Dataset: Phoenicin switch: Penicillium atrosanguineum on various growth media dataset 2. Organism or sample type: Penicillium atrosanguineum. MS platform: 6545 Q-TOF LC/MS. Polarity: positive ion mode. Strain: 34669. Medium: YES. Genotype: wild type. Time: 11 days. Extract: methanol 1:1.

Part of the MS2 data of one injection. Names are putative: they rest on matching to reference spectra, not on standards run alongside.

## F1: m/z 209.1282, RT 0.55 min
<41.037, 39> = C3H5+ (C8H12N2O2 lost) / <43.017, 60> = C2H3O+ (C9H14N2O lost)
<45.034, 17> = C2H5O+ (C9H12N2O lost) / <69.034, 45> = C4H5O+ (C7H12N2O lost)
<69.070, 13> / <87.044, 325> = C4H7O2+ (C7H10N2 lost)
<123.091, 416> = C7H11N2+ (C4H6O2 lost) / <135.092, 30> = C8H11N2+ (C3H6O2 lost)
<137.106, 21> = C8H13N2+ (C3H4O2 lost) / <163.037, 22>
<163.087, 11> / <163.121, 22> = C10H15N2+ (CH2O2 lost)
<165.019, 16> / <168.049, 19>
<194.104, 24> / <209.128, 999> = C11H17N2O2+ (precursor)
Identity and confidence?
Ion formula C11H17N2O2+; adduct and structure open. Estimated probability 0.99.
Ranked candidates for C11H17N2O2 [M]+: 13% CC(=O)OCC[n+]1ccc(N(C)C)cc1 (in silico); 3% CN(C)c1cc[n+](CCCC(=O)O)cc1 (in silico); 84% other

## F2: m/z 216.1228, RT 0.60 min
<68.049, 44> = C4H6N+ (C6H12O4 lost) / <69.069, 45> = C5H9+ (C5H9NO4 lost)
<84.043, 157> = C4H6NO+ (C6H12O3 lost) / <87.043, 47> = C4H7O2+ (C6H11NO2 lost)
<104.071, 37> / <114.055, 299> = C5H8NO2+ (C5H10O2 lost)
<130.049, 288> = C5H8NO3+ (C5H10O lost) / <142.049, 587> = C6H8NO3+ (C4H10O lost)
<142.974, 24> / <170.115, 25>
<198.112, 999> = C10H16NO3+ (H2O lost) / <216.122, 678> = C10H18NO4+ (precursor)
Best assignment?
Likely formula C10H17NO4 ([M+H]+, ion C10H18NO4+). Estimated probability 0.99.
Ranked candidates for C10H17NO4 [M+H]+: 24% CC(C)(O)CCN1C(=O)CCC1C(=O)O; 6% 1-(5-hydroxypentyl)-5-oxopyrrolidine-2-carboxylic acid, O=C(O)C1CCC(=O)N1CCCCCO; 70% other

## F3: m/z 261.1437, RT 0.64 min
<86.096, 26> / <100.075, 999> = C5H10NO+ (C6H11NO4 lost)
<102.055, 23> / <113.059, 48> = C6H9O2+ (C5H12N2O3 lost)
<114.063, 28> / <120.065, 52> = C4H10NO3+ (C7H11NO2 lost)
<130.049, 49> = C5H8NO3+ (C6H13NO2 lost) / <131.052, 23>
<132.101, 64> = C6H14NO2+ (C5H7NO3 lost) / <142.085, 131> = C7H12NO2+ (C4H9NO3 lost)
<148.060, 37> / <150.074, 65> = C5H12NO4+ (C6H9NO lost)
<160.096, 36> / <202.106, 26>
<261.144, 295> = C11H21N2O5+ (precursor)
Which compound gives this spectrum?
Likely formula C11H20N2O5 ([M+H]+, ion C11H21N2O5+). Estimated probability 0.95.
Ranked candidates for C11H20N2O5 [M+H]+: 21% CC(=O)NCCCCC(=O)NC(C(=O)O)C(C)O (in silico); 79% other

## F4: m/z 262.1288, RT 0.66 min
<43.017, 104> = C2H3O+ / <44.049, 117> = C2H6N+
<57.069, 52> = C4H9+ / <67.054, 242> = C5H7+ (C6H13NO6 lost)
<69.033, 146> = C4H5O+ (C7H15NO5 lost) / <71.049, 908> = C4H7O+ (C7H13NO5 lost)
<85.063, 121> = C5H9O+ (C6H11NO5 lost) / <86.005, 65>
<86.060, 95> = C4H8NO+ (C7H12O5 lost) / <95.048, 212> = C6H7O+ (C5H13NO5 lost)
<99.043, 67> = C5H7O2+ (C6H13NO4 lost) / <100.076, 227> = C5H10NO+ (C6H10O5 lost)
<101.078, 181> / <104.070, 422> = C4H10NO2+ (C7H10O4 lost)
<113.059, 999> = C6H9O2+ (C5H11NO4 lost) / <117.054, 78> = C5H9O3+ (C6H11NO3 lost)
<128.071, 87> = C6H10NO2+ (C5H10O4 lost) / <150.075, 456> = C5H12NO4+ (C6H8O2 lost)
Annotation?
Likely formula C11H19NO6 ([M+H]+, ion C11H20NO6+). Estimated probability 0.97.
Ranked candidates for C11H19NO6 [M+H]+: 16% CC(=CC(=O)N(O)CCCC(O)C(=O)O)CCO (in silico); 84% other

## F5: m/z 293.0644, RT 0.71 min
<203.069, 50> = C12H11O3+ (C2H2O4 lost) / <229.049, 169> = C13H9O4+ (CH2O2 + H2O lost)
<231.064, 46> = C13H11O4+ (CH2O3 lost) / <257.044, 999> = C14H9O5+ (2 H2O lost)
<275.054, 143> = C14H11O6+ (H2O lost)
Best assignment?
Likely formula C14H12O7 ([M+H]+, ion C14H13O7+). Estimated probability 0.99.

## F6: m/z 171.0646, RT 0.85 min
<41.037, 102> = C3H5+ (C5H6O4 lost) / <43.017, 120> = C2H3O+ (C6H8O3 lost)
<67.018, 44> = C4H3O+ (C4H8O3 lost) / <68.996, 204> = C3HO2+ (C5H10O2 lost)
<69.033, 683> = C4H5O+ (C4H6O3 lost) / <83.048, 88> = C5H7O+ (C3H4O3 lost)
<85.028, 15> / <87.005, 16>
<88.950, 17> / <94.965, 71>
<105.999, 20> / <109.065, 56> = C7H9O+ (CH2O3 lost)
<111.007, 48> = C5H3O3+ (C3H8O lost) / <111.043, 737> = C6H7O2+ (C2H4O2 lost)
<129.019, 122> = C5H5O4+ (C3H6 lost) / <129.055, 15>
<153.054, 105> = C8H9O3+ (H2O lost) / <171.065, 999> = C8H11O4+ (precursor)
Annotation?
Likely formula C8H10O4 ([M+H]+, ion C8H11O4+). Estimated probability 0.89.
Ranked candidates for C8H10O4 [M+H]+: 6% [(1E,3E)-4-acetyloxybuta-1,3-dienyl] acetate, CC(=O)OC=CC=COC(C)=O; 5% 4-acetyloxybut-2-ynyl acetate, CC(=O)OCC#CCOC(C)=O; 4% (5-methyl-2-methylidene-1,3-dioxol-4-yl)methyl acetate, C=C1OC(C)=C(COC(C)=O)O1; 4% (5-methylidene-2-oxooxan-4-yl) acetate, C=C1COC(=O)CC1OC(C)=O; 81% other

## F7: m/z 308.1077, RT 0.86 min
<44.049, 513> = C2H6N+ / <56.049, 409> = C3H6N+
<57.044, 274> = C2H5N2+ / <68.049, 397> = C4H6N+
<70.065, 191> = C4H8N+ / <84.068, 205>
<85.075, 235> = C4H9N2+ / <88.039, 811> = C3H6NO2+
<117.066, 605> = C4H9N2O2+ (C6H9NO6 lost) / <127.037, 182>
<129.066, 999> = C5H9N2O2+ (C5H9NO6 lost) / <145.059, 599> = C5H9N2O3+ (C5H9NO5 lost)
<146.045, 542> = C5H8NO4+ (C5H10N2O4 lost) / <175.073, 679> = C6H11N2O4+ (C4H7NO4 lost)
<186.038, 271> = C7H8NO5+ (C3H10N2O3 lost) / <208.095, 179>
<246.093, 171> / <273.070, 270> = C10H13N2O7+ (H2O + NH3 lost)
Identity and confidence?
Ion formula C10H18N3O8+; adduct and structure open. Estimated probability 0.97.

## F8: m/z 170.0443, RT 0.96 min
<55.054, 22> / <56.049, 34> = C3H6N+ (C4H2O4 lost)
<56.964, 37> / <68.012, 61> = C3H2NO+ (C4H6O3 lost)
<70.027, 42> = C3H4NO+ (C4H4O3 lost) / <90.029, 39>
<108.044, 412> = C6H6NO+ (CH2O3 lost) / <108.080, 28>
<111.044, 35> = C6H7O2+ (CHNO2 lost) / <122.058, 25>
<129.019, 58> = C5H5O4+ (C2H3N lost) / <138.034, 28>
<152.034, 850> = C7H6NO3+ (H2O lost) / <170.044, 999> = C7H8NO4+ (precursor)
Which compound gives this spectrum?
Likely formula C7H7NO4 ([M+H]+, ion C7H8NO4+). Estimated probability 0.89.
Ranked candidates for C7H7NO4 [M+H]+: 9% COc1c[nH]cc(C(=O)O)c1=O (in silico); 5% 5-hydroxy-6-methyl-4-oxo-1H-pyridine-3-carboxylic acid, Cc1[nH]cc(C(=O)O)c(=O)c1O; 86% other

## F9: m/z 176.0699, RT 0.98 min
<77.038, 53> = C6H5+ (C4H5NO2 lost) / <78.045, 185>
<88.030, 21> / <104.049, 999> = C7H6N+ (C3H4O2 lost)
<105.033, 209> = C7H5O+ (C3H5NO lost) / <105.057, 185>
<132.044, 49> = C8H6NO+ (C2H4O lost) / <133.051, 885>
<161.046, 149>
What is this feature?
Likely formula C10H9NO2 ([M+H]+, ion C10H10NO2+). Estimated probability 0.99.

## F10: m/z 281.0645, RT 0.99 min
<84.080, 31> / <87.043, 40>
<95.083, 31> / <121.065, 58> = C8H9O+ (C5H4O6 lost)
<149.058, 62> = C9H9O2+ (C4H4O5 lost) / <171.042, 39>
<175.038, 50> = C10H7O3+ (C3H6O4 lost) / <177.056, 24>
<177.102, 25> / <189.054, 39>
<195.112, 34> / <199.037, 71> = C12H7O3+ (CH6O4 lost)
<201.052, 46> = C12H9O3+ (CH4O4 lost) / <203.032, 35>
<217.048, 383> = C12H9O4+ (CH2O2 + H2O lost) / <235.061, 47> = C12H11O5+ (CH2O2 lost)
<245.043, 317> = C13H9O5+ (2 H2O lost) / <263.054, 999> = C13H11O6+ (H2O lost)
What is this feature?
Likely formula C13H12O7 ([M+H]+, ion C13H13O7+). Estimated probability 0.93.

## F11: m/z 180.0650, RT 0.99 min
<77.038, 47> = C6H5+ phenyl / <94.064, 999> = C6H8N+ (C3H2O3 lost)
<120.045, 32> = C7H6NO+ (C2H4O2 lost) / <128.001, 36>
<136.075, 197> = C8H10NO+ (CO2 lost) / <138.053, 88> = C7H8NO2+ (C2H2O lost)
<138.964, 23> / <145.047, 59>
<151.008, 22> / <162.055, 130> = C9H8NO2+ (H2O lost)
<162.090, 27> / <180.065, 819> = C9H10NO3+ (precursor)
Best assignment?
[M+H]+ of 4-Acetamidobenzoic acid (C9H9NO3); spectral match. CC(=O)Nc1ccc(C(=O)O)cc1 A positional isomer or stereoisomer could give the same spectrum.

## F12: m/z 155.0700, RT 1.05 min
<43.017, 184> = C2H3O+ (C6H8O2 lost) / <43.054, 27>
<67.054, 56> = C5H7+ (C3H4O3 lost) / <70.938, 40>
<71.049, 55> = C4H7O+ (C4H4O2 lost) / <79.053, 88> = C6H7+ (C2H4O3 lost)
<81.069, 530> = C6H9+ (C2H2O3 lost) / <85.065, 552> = C5H9O+ (C3H2O2 lost)
<91.055, 25> / <93.068, 46> = C7H9+ (CH2O3 lost)
<95.049, 152> = C6H7O+ (C2H4O2 lost) / <109.064, 999> = C7H9O+ (CH2O2 lost)
<113.058, 98> = C6H9O2+ (C2H2O lost) / <113.964, 109>
<127.075, 218> = C7H11O2+ (CO lost) / <137.059, 213> = C8H9O2+ (H2O lost)
<138.008, 24> / <155.070, 292> = C8H11O3+ (precursor)
What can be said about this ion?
Ion formula C8H11O3+; adduct and structure open. Estimated probability 0.99.

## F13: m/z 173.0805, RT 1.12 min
<41.037, 999> = C3H5+ (C5H8O4 lost) / <43.017, 981> = C2H3O+ (C6H10O3 lost)
<43.054, 147> = C3H7+ (C5H6O4 lost) / <45.033, 197> = C2H5O+ (C6H8O3 lost)
<46.986, 67> / <53.038, 520> = C4H5+ (C4H8O4 lost)
<55.054, 219> = C4H7+ (C4H6O4 lost) / <55.934, 361>
<56.942, 258> / <57.031, 62>
<62.981, 216> / <65.038, 428> = C5H5+ (C3H8O4 lost)
<67.053, 645> = C5H7+ (C3H6O4 lost) / <71.049, 227> = C4H7O+ (C4H6O3 lost)
<77.038, 145> = C6H5+ (C2H8O4 lost) / <79.053, 703> = C6H7+ (C2H6O4 lost)
<81.069, 195> = C6H9+ (C2H4O4 lost) / <85.065, 317> = C5H9O+ (C3H4O3 lost)
Best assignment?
Likely formula C8H12O4 ([M+H]+, ion C8H13O4+). Estimated probability 0.99.

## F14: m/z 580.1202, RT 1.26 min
<83.060, 71> = C4H7N2+ / <84.043, 65> = C4H6NO+
<129.067, 68> = C5H9N2O2+ / <154.052, 54> = C4H12NO3S+
<243.034, 62> / <262.017, 64>
<274.052, 77> / <274.068, 53>
<284.035, 237> / <284.052, 138>
<297.059, 52> / <302.059, 163>
<305.010, 117> / <312.031, 112>
<330.041, 999> / <331.021, 58>
<331.050, 52> / <385.105, 51>
Identity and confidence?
Likely formula C24H25N3O12S ([M+H]+, ion C24H26N3O12S+). Estimated probability 0.91.

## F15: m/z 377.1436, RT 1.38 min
<41.038, 44> = C3H5+ / <43.017, 104> = C2H3O+
<43.054, 75> = C3H7+ / <45.033, 192> = C2H5O+
<57.033, 323> = C3H5O+ / <59.048, 53> = C3H7O+
<61.028, 180> = C2H5O2+ / <69.033, 212> = C4H5O+
<70.029, 34> / <81.035, 47> = C5H5O+
<99.043, 55> = C5H7O2+ / <159.086, 33>
<172.086, 999> = C10H10N3+ / <198.065, 504> = C11H8N3O+ (C6H13NO5 lost)
<200.081, 212> = C11H10N3O+ (C6H11NO5 lost) / <209.094, 34>
<224.123, 35> / <243.087, 490>
Annotation?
C17H20N4O6, seen as [M+H]+. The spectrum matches Riboflavin, Cc1cc2nc3c(=O)[nH]c(=O)nc-3n(CC(O)C(O)C(O)CO)c2cc1C (MSI level 2).

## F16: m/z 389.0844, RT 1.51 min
<43.017, 83> = C2H3O+ / <102.016, 95>
<128.063, 109> / <171.078, 132> = C12H11O+
<181.066, 117> = C13H9O+ / <199.075, 155> = C13H11O2+ (C6H6O7 lost)
<205.049, 402> = C11H9O4+ (C8H8O5 lost) / <219.028, 340> = C11H7O5+ (C8H10O4 lost)
<227.069, 432> = C14H11O3+ (C5H6O6 lost) / <231.065, 114> = C13H11O4+ (C6H6O5 lost)
<245.080, 427> = C14H13O4+ (C5H4O5 lost) / <255.065, 656> = C15H11O4+ (C4H6O5 lost)
<257.080, 202> = C15H13O4+ (C4H4O5 lost) / <259.060, 202> = C14H11O5+ (C5H6O4 lost)
<273.073, 194> = C15H13O5+ (C4H4O4 lost) / <283.059, 410> = C16H11O5+ (C3H6O4 lost)
<301.069, 999> = C16H13O6+ (C3H4O3 lost) / <311.053, 129> = C17H11O6+ (C2H6O3 lost)
Annotation?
Likely formula C19H16O9 ([M+H]+, ion C19H17O9+). Estimated probability 0.91.

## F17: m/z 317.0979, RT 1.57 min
<91.052, 62> / <154.065, 97>
<166.066, 66> / <169.072, 66>
<191.069, 174> / <214.088, 164>
<233.010, 66> / <256.248, 105>
<257.040, 159> = C12H10NaO5+ (C3H8O lost) / <262.997, 106>
<271.159, 233> / <271.181, 48>
<272.059, 59> / <273.000, 107>
<287.198, 152> / <288.998, 289>
<299.088, 999> = C15H16NaO5+ (H2O lost) / <317.102, 132> = C15H18NaO6+ (precursor)
Annotation?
Likely formula C15H18O6 ([M+Na]+, ion C15H18NaO6+). Another ion of the same compound would help confirm this. Estimated probability 0.92.

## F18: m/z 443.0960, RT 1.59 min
<69.033, 164> = C4H5O+ / <129.053, 36>
<235.058, 59> = C12H11O5+ / <315.048, 350> = C16H11O7+ (C6H8O3 lost)
<329.064, 162> = C17H13O7+ (C5H6O3 lost) / <331.077, 39>
<341.028, 158> = C17H9O8+ (C5H10O2 lost) / <353.064, 99> = C19H13O7+ (C3H6O3 lost)
<357.060, 257> = C18H13O8+ (C4H6O2 lost) / <371.075, 288> = C19H15O8+ (C3H4O2 lost)
<381.059, 379> = C20H13O8+ (C2H6O2 lost) / <383.037, 49> = C19H11O9+ (C3H8O lost)
<397.092, 85> = C21H17O8+ (CH2O2 lost) / <399.070, 763> = C20H15O9+ (C2H4O lost)
<407.076, 41> = C22H15O8+ (2 H2O lost) / <415.102, 98> = C21H19O9+ (CO lost)
<425.085, 999> = C22H17O9+ (H2O lost) / <443.096, 888> = C22H19O10+ (precursor)
Which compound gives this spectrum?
Likely formula C22H18O10 ([M+H]+, ion C22H19O10+). Estimated probability 0.98.

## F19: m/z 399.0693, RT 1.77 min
<85.028, 30> / <191.033, 60> = C10H7O4+
<219.027, 103> = C11H7O5+ (C9H8O4 lost) / <287.055, 66> = C15H11O6+ (C5H4O3 lost)
<313.035, 29> / <315.048, 310> = C16H11O7+ (C4H4O2 lost)
<325.066, 28> / <329.064, 94> = C17H13O7+ (C3H2O2 lost)
<339.048, 40> = C18H11O7+ (C2H4O2 lost) / <341.028, 112> = C17H9O8+ (C3H6O lost)
<343.080, 30> / <353.063, 125> = C19H13O7+ (CH2O2 lost)
<355.079, 76> = C19H15O7+ (CO2 lost) / <357.060, 223> = C18H13O8+ (C2H2O lost)
<371.075, 107> = C19H15O8+ (CO lost) / <381.060, 999> = C20H13O8+ (H2O lost)
<382.067, 27> / <399.069, 556> = C20H15O9+ (precursor)
Identity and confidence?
Likely formula C20H14O9 ([M+H]+, ion C20H15O9+). Estimated probability 0.97.

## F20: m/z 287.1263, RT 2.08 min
<77.038, 24> = C6H5+ / <81.069, 20> = C6H9+
<95.084, 18> = C7H11+ (C10H8O4 lost) / <107.048, 16> = C7H7O+ (C10H12O3 lost)
<109.099, 42> = C8H13+ (C9H6O4 lost) / <145.063, 19> = C10H9O+ (C7H10O3 lost)
<175.038, 120> = C10H7O3+ (C7H12O lost) / <187.038, 57> = C11H7O3+ (C6H12O lost)
<189.053, 47> = C11H9O3+ (C6H10O lost) / <203.032, 48> = C11H7O4+ (C6H12 lost)
<213.055, 35> = C13H9O3+ (C4H10O lost) / <217.047, 24> = C12H9O4+ (C5H10 lost)
<217.084, 18> = C13H13O3+ (C4H6O lost) / <217.122, 17> = C14H17O2+ (C3H2O2 lost)
<227.069, 31> = C14H11O3+ (C3H8O lost) / <259.133, 38> = C16H19O3+ (CO lost)
<269.116, 100> = C17H17O3+ (H2O lost) / <287.127, 999> = C17H19O4+ (precursor)
What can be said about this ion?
Ion formula C17H19O4+; adduct and structure open. Estimated probability 0.99.

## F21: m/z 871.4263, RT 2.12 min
<173.091, 109> = C7H13N2O3+ / <191.100, 21>
<285.143, 319> / <303.154, 93>
<457.226, 129> / <475.237, 155>
<551.270, 22> / <569.280, 514>
<570.286, 36> / <587.291, 322>
<759.375, 999> / <760.379, 46>
<853.417, 314> = C39H61N6O15+ (H2O lost) / <854.419, 24>
<871.427, 986> = C39H63N6O16+ (precursor)
Which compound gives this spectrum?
Likely formula C39H62N6O16 ([M+H]+, ion C39H63N6O16+). Estimated probability 0.92.
Ranked candidates for C39H62N6O16 [M+H]+: 22% CC(=O)NC(CCCN(O)C(=O)C=C(C)CCOC(=O)C(CCCN(O)C(=O)C=C(C)CCOC(=O)C(CCCN(O)C(=O)C=C(C)CCO)NC(C)=O)NC(C)=O)C(=O)O (in silico); 78% other

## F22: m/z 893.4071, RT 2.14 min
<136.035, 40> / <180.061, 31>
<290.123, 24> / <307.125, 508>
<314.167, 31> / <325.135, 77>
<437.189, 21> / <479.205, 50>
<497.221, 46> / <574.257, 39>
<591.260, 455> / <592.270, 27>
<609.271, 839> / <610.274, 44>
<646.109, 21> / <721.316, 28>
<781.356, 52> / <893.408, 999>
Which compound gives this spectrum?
Likely formula C39H62N6O16 ([M+Na]+, ion C39H62N6NaO16+). Estimated probability 0.92.
Ranked candidates for C39H62N6O16 [M+Na]+: 22% CC(=O)NC(CCCN(O)C(=O)C=C(C)CCOC(=O)C(CCCN(O)C(=O)C=C(C)CCOC(=O)C(CCCN(O)C(=O)C=C(C)CCO)NC(C)=O)NC(C)=O)C(=O)O (in silico); 78% other

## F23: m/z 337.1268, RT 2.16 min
<255.100, 15> / <273.109, 29> = C16H17O4+ (CH2O2 + H2O lost)
<283.097, 28> = C17H15O4+ (3 H2O lost) / <301.107, 177> = C17H17O5+ (2 H2O lost)
<319.117, 636> = C17H19O6+ (H2O lost) / <337.128, 999> = C17H21O7+ (precursor)
Annotation?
Likely formula C17H20O7 ([M+H]+, ion C17H21O7+). Estimated probability 0.96.

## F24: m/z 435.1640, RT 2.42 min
<58.064, 147> = C3H8N+ / <130.157, 64>
<147.055, 86> = C8H7N2O+ / <167.060, 149> = C11H7N2+
<167.070, 83> = C9H11O3+ / <173.072, 163> = C10H9N2O+
<182.094, 237> = C13H12N+ / <183.091, 999> = C12H11N2+
<185.070, 132> = C11H9N2O+ / <185.107, 126> = C12H13N2+
<186.221, 200> / <187.225, 79>
<197.106, 411> = C13H13N2+ / <199.121, 240> = C13H15N2+
<225.101, 315> = C14H13N2O+ / <243.112, 716> = C14H15N2O2+ (C9H8N2O3 lost)
<271.107, 170> = C15H15N2O3+ (C8H8N2O2 lost) / <286.094, 75>
What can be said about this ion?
Level 3: C23H22N4O5 | [M+H]+ | Tryptoquivaline Q or isomer | CC1(C)NC2N(C1=O)c1ccccc1C2(O)CC(C(=O)O)n1cnc2ccccc2c1=O

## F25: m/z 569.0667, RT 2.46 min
<112.039, 329> / <123.079, 220>
<130.160, 132> / <224.071, 170>
<280.034, 228> / <289.070, 341>
<298.071, 191> / <345.023, 141>
<355.100, 145> / <363.035, 143>
<372.676, 138> / <434.117, 132>
<451.057, 228> / <476.996, 146>
<482.046, 206> / <513.082, 479>
<541.069, 999> = C27H18NaO11+ (CO lost) / <549.136, 216>
Annotation?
Likely formula C28H18O12 ([M+Na]+, ion C28H18NaO12+). Another ion of the same compound would help confirm this. Estimated probability 0.92.

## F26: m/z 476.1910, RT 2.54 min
<185.107, 23> / <213.102, 709> = C13H13N2O+
<228.076, 75> = C12H10N3O2+ / <440.171, 999> = C25H22N5O3+ (2 H2O lost)
<458.181, 629> = C25H24N5O4+ (H2O lost) / <459.165, 81> = C25H23N4O5+ (NH3 lost)
<476.192, 121> = C25H26N5O5+ (precursor)
What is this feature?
Likely formula C25H25N5O5 ([M+H]+, ion C25H26N5O5+). Estimated probability 0.96.
Ranked candidates for C25H25N5O5 [M+H]+: 19% CC1(C)NC2N(C1=O)c1ccccc1C2(O)CC1C(=O)NC(C)(O)c2nc3ccccc3c(=O)n21 (in silico); 81% other

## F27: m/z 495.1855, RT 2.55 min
<94.071, 59> / <191.079, 93>
<192.064, 61> = C10H10NO3+ / <197.107, 430> = C13H13N2+
<198.112, 72> / <225.100, 135> = C14H13N2O+
<246.120, 70> / <269.127, 112> = C16H17N2O2+
<271.110, 112> = C20H15O+ / <288.131, 158> = C15H18N3O3+
<341.101, 61> = C19H17O6+ (C6H10N4O lost) / <397.164, 150>
<415.174, 604> / <459.164, 180> = C25H23N4O5+ (2 H2O lost)
<460.173, 263> / <477.175, 999> = C25H25N4O6+ (H2O lost)
<478.221, 84> / <495.184, 974> = C25H27N4O7+ (precursor)
What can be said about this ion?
Likely formula C25H26N4O7 ([M+H]+, ion C25H27N4O7+). Estimated probability 0.90.

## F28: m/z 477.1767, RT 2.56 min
<167.061, 77> = C11H7N2+ / <168.080, 65> = C12H10N+
<171.055, 43> = C10H7N2O+ / <182.095, 175> = C13H12N+
<183.091, 661> = C12H11N2+ / <185.069, 63> = C11H9N2O+
<185.107, 999> = C12H13N2+ / <186.110, 195>
<197.107, 187> = C13H13N2+ / <199.122, 138> = C13H15N2+
<213.065, 46> = C12H9N2O2+ / <213.102, 280> = C13H13N2O+
<214.105, 83> / <225.101, 245> = C14H13N2O+
<241.061, 50> = C13H9N2O3+ / <243.112, 793> = C14H15N2O2+
<271.106, 92> = C15H15N2O3+ / <369.170, 110>
What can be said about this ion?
Ion formula C25H25N4O6+; adduct and structure open. Estimated probability 0.94.

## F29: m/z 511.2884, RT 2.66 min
<45.033, 40> / <57.069, 31>
<72.080, 229> = C4H10N+ / <89.059, 28>
<120.080, 555> = C8H10N+ / <166.085, 103> = C9H12NO2+
<171.148, 246> = C9H19N2O+ / <199.144, 330> = C10H19N2O2+
<219.148, 70> = C13H19N2O+ / <247.144, 100> = C14H19N2O2+
<265.152, 38> / <267.150, 53> = C17H19N2O+
<301.188, 41> / <313.153, 999>
<314.156, 63> / <346.210, 102> = C19H28N3O3+ (C9H11NO2 lost)
<412.218, 34> / <511.290, 38> = C28H39N4O5+ (precursor)
Best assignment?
Likely formula C28H38N4O5 ([M+H]+, ion C28H39N4O5+). Estimated probability 0.99.
Ranked candidates for C28H38N4O5 [M+H]+: 20% CC(C)C(N)C(=O)NC(C(=O)NC(Cc1ccccc1)C(=O)NC(Cc1ccccc1)C(=O)O)C(C)C (in silico); 3% Bilaid A, CC(C)C(NC(=O)C(N)Cc1ccccc1)C(=O)NC(C(=O)NC(Cc1ccccc1)C(=O)O)C(C)C; 77% other

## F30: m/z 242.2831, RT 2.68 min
<43.053, 29> = C3H7+ (C13H29N lost) / <57.069, 136> = C4H9+ (C12H27N lost)
<71.085, 167> = C5H11+ (C11H25N lost) / <85.101, 33> = C6H13+ (C10H23N lost)
<242.283, 999> = C16H36N+ (precursor)
Best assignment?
Ion formula C16H36N+; adduct and structure open. Estimated probability 1.00.

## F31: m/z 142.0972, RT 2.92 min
<42.032, 136> = C2H4N+ (C4H8N2O lost) / <43.017, 159> = C2H3O+ (C4H9N3 lost)
<59.060, 999> = C2H7N2+ (C4H5NO lost) / <60.044, 384> = C2H6NO+ (C4H6N2 lost)
<60.088, 25> / <83.060, 149> = C4H7N2+ (C2H5NO lost)
<97.966, 53> / <100.087, 194> = C4H10N3+ (C2H2O lost)
<100.112, 36> / <101.070, 74> = C4H9N2O+ (C2H3N lost)
<142.097, 128> = C6H12N3O+ (precursor)
Which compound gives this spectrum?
Likely formula C6H11N3O ([M+H]+, ion C6H12N3O+). Class: Carboxylic acids and derivatives. Estimated probability 0.92.
